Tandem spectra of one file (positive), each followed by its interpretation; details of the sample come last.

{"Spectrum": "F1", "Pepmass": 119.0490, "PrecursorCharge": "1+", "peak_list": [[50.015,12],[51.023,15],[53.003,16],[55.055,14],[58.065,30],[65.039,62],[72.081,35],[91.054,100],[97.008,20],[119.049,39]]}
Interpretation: Composition C8H7O+; not identified further. Possibly formed in the source. Observed at 1.9 min.
Peak assignments: 119.049 precursor; 91.054 C7H7+ (CO lost); 65.039 C5H5+ (C3H2O lost); 53.003 C3HO+ (C5H6 lost); 51.023 C4H3+ (C4H4O lost); 50.015 C4H2+•

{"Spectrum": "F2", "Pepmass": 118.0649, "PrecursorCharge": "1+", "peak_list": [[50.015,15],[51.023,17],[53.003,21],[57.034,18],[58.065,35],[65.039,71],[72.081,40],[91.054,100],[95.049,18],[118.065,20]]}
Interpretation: Composition C8H8N+; not identified further. Observed at 2.0 min.
Peak assignments: 118.065 precursor; 91.054 C7H7+ (HCN lost); 65.039 C5H5+ (C3H3N lost); 51.023 C4H3+ (C4H5N lost); 50.015 C4H2+•

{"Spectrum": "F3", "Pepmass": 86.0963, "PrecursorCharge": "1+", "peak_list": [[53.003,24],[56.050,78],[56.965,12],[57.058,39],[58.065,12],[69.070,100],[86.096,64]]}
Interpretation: Composition C5H12N+; not identified further. Observed at 2.0 min.
Peak assignments: 86.096 precursor; 69.070 C5H9+ (NH3 lost); 58.065 C3H8N+ (C2H4 lost); 56.050 C3H6N+ (C2H6 lost)

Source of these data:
Sample origin: Homo sapiens
Mass spectrometer: Q Exactive
Clinical group: first episode psychosis
Material: plasma
Title: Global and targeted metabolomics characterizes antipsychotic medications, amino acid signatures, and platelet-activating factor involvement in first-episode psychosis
